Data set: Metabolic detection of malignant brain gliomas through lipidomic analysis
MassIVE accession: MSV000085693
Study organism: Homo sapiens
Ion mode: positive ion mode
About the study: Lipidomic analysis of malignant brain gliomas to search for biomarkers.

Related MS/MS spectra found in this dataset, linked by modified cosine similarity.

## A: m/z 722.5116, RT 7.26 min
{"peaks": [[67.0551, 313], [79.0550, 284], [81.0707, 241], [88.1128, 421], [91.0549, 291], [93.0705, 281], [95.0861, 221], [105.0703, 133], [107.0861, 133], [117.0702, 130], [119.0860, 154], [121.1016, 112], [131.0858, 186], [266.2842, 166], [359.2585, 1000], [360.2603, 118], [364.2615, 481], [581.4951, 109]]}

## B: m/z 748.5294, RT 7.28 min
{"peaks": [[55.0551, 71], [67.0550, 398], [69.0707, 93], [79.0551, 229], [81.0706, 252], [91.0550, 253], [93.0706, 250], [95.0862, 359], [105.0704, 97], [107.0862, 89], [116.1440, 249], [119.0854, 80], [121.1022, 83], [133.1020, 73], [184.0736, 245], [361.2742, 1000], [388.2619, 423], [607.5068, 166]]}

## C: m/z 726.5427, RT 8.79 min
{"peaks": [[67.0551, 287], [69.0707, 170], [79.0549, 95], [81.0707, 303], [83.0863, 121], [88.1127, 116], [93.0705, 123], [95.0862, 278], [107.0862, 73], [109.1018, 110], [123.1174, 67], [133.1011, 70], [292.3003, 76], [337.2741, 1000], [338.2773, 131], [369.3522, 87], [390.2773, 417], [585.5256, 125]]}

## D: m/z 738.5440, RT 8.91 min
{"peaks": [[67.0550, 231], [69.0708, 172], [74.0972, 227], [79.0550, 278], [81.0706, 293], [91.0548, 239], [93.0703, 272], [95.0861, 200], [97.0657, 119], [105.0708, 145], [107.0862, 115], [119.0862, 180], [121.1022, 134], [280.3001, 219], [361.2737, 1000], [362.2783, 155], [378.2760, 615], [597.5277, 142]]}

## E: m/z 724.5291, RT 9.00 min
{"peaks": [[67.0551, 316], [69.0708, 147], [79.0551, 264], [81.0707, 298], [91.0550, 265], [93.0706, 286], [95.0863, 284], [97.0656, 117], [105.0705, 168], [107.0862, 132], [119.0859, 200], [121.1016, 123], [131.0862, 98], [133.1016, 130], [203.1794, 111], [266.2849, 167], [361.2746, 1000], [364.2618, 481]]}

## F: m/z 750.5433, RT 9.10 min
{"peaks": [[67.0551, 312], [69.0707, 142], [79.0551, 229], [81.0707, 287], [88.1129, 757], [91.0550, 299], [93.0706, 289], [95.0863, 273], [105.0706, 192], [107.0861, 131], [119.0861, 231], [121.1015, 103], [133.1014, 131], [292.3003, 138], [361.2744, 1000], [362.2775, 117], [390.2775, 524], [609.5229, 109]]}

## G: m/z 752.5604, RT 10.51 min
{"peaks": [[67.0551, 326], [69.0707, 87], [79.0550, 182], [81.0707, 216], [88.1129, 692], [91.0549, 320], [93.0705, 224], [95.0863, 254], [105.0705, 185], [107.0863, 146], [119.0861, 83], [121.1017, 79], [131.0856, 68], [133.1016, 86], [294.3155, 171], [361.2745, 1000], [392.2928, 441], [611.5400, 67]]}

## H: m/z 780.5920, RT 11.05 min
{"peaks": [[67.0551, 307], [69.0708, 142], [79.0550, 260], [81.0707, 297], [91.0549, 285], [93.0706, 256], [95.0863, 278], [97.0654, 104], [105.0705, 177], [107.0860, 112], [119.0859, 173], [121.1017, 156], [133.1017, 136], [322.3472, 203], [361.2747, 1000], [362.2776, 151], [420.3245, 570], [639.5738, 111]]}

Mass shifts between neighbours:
H vs E: delta m/z 56.0630, +C4H8
F vs E: delta m/z 26.0142, +C2H2
D vs E: delta m/z 14.0150, +CH2
E vs A: delta m/z 2.0175, +H2
B vs E: delta m/z 24.0003, +C2
G vs F: delta m/z 2.0172, +H2
F vs C: delta m/z 24.0005, +C2

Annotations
E: Lipid PE O-36:5 (C41H74NO7P, [M+H]+); chains and positions are not fixed.
H: Ion C45H83NO7P+, likely [M+H]+ of C45H82NO7P; structure open. Likely class: Glycerophospholipids.
F: Lipid PE O-38:6 (C43H76NO7P, [M+H]+); chains and positions are not fixed.
D: Tentative composition C42H77NO7P+.
A: Ion formula C41H73NO7P+; adduct and structure open. Likely class: Glycerophospholipids.
B: Ion formula C43H75NO7P+; adduct and structure open.
G: Ion C43H79NO7P+, likely [M+H]+ of C43H78NO7P; structure open. Likely class: Glycerophospholipids.
C: Lipid PE O-36:4 (C41H76NO7P, [M+H]+); chains and positions are not fixed.
